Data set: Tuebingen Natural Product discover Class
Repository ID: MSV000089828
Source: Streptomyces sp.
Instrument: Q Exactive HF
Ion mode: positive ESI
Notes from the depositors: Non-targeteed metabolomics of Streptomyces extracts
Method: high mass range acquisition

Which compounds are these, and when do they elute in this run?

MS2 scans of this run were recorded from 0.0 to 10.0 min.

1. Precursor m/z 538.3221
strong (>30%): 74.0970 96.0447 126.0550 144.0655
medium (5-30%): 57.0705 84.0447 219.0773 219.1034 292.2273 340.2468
Ion C25H48NO11+, likely [M+H]+ of C25H47NO11; structure open. (p = 0.96). RT = 3.86 min.
Peak formulas, by exact mass: m/z 57.0705 C4H9+; m/z 74.0970 C4H12N+; m/z 84.0447 C4H6NO+; m/z 96.0447 C5H6NO+; m/z 126.0550 C6H8NO2+; m/z 144.0655 C6H10NO3+; m/z 292.2273 C18H30NO2+
Chance of each structure for C25H47NO11 [M+H]+: CCCCCCCCCCCCC(=O)NC1C(O)OC(CO)C(OC2OC(CO)C(O)C(O)C2O)C1O (in silico), p=9%; CCCCCCCCCCCCC(=O)NC1C(OC2OC(CO)C(O)C(O)C2O)OC(CO)C(O)C1O (in silico), p=4%; something else, p=87%

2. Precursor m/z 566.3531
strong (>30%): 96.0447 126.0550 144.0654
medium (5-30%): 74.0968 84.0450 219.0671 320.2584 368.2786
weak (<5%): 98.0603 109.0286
Ion C27H52NO11+, likely [M+H]+ of C27H51NO11; structure open. (p = 0.96). RT = 4.40 min.
Peak formulas, by exact mass: m/z 74.0968 C4H12N+; m/z 84.0450 C4H6NO+; m/z 96.0447 C5H6NO+; m/z 98.0603 C5H8NO+; m/z 109.0286 C6H5O2+; m/z 126.0550 C6H8NO2+; m/z 144.0654 C6H10NO3+

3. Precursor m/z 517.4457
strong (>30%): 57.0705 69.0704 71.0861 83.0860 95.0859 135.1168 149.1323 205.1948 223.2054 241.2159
The ion is C30H61O6+. Likely class: Fatty Acyls. (p = 0.99). RT = 5.08 min.
Peak formulas, by exact mass: m/z 57.0705 C4H9+; m/z 69.0704 C5H9+; m/z 71.0861 C5H11+; m/z 83.0860 C6H11+; m/z 95.0859 C7H11+; m/z 135.1168 C10H15+; m/z 149.1323 C11H17+; m/z 205.1948 C15H25+; m/z 223.2054 C15H27O+; m/z 241.2159 C15H29O2+

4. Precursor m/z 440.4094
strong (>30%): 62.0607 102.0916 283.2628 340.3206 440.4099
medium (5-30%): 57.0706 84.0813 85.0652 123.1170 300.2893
Ion C27H54NO3+, likely [M+H]+ of C27H53NO3; structure open. (p = 0.98). RT = 5.47 min.
Peak formulas, by exact mass: m/z 57.0706 C4H9+; m/z 62.0607 C2H8NO+; m/z 84.0813 C5H10N+; m/z 85.0652 C5H9O+; m/z 102.0916 C5H12NO+; m/z 123.1170 C9H15+; m/z 283.2628 C18H35O2+; m/z 300.2893 C18H38NO2+; m/z 340.3206 C21H42NO2+; m/z 440.4099 precursor
Chance of each structure for C27H53NO3 [M+H]+: CCCCCCCCCCCCCCCC(=O)OCCN1C(C)(C)CC(O)CC1(C)C (in silico), p=20%; something else, p=80%

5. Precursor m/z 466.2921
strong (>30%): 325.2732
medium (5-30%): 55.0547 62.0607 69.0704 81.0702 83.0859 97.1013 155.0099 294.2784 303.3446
Level 3: LPE 17:1 | C22H44NO7P | [M+H]+. The chain is known only by its carbons and double bonds. RT = 5.24 min.
Peak formulas, by exact mass: m/z 55.0547 C4H7+; m/z 62.0607 C2H8NO+; m/z 69.0704 C5H9+; m/z 81.0702 C6H9+; m/z 83.0859 C6H11+; m/z 97.1013 C7H13+; m/z 155.0099 C3H8O5P+; m/z 325.2732 C20H37O3+

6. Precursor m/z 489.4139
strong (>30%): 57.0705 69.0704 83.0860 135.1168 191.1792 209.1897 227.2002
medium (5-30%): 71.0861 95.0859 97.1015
The ion is C28H57O6+. Likely class: Fatty Acyls. (p = 1.00). RT = 4.70 min.
Peak formulas, by exact mass: m/z 57.0705 C4H9+; m/z 69.0704 C5H9+; m/z 71.0861 C5H11+; m/z 83.0860 C6H11+; m/z 95.0859 C7H11+; m/z 97.1015 C7H13+; m/z 135.1168 C10H15+; m/z 191.1792 C14H23+; m/z 209.1897 C14H25O+; m/z 227.2002 C14H27O2+

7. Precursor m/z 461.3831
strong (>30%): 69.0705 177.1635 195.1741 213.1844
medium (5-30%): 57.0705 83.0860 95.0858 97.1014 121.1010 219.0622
The ion is C26H53O6+. (p = 0.96). RT = 4.32 min.
Peak formulas, by exact mass: m/z 57.0705 C4H9+; m/z 69.0705 C5H9+; m/z 83.0860 C6H11+; m/z 95.0858 C7H11+; m/z 97.1014 C7H13+; m/z 121.1010 C9H13+; m/z 177.1635 C13H21+; m/z 195.1741 C13H23O+; m/z 213.1844 C13H25O2+

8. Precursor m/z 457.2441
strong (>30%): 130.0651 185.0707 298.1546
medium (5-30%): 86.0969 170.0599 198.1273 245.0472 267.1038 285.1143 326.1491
Ion C24H33N4O5+, likely [M+H]+ of C24H32N4O5; structure open. Likely class: Carboxylic acids and derivatives. (p = 0.92). RT = 4.31 min.
Peak formulas, by exact mass: m/z 86.0969 C5H12N+; m/z 130.0651 C9H8N+; m/z 170.0599 C11H8NO+; m/z 185.0707 C11H9N2O+; m/z 198.1273 C14H16N+; m/z 298.1546 C17H20N3O2+
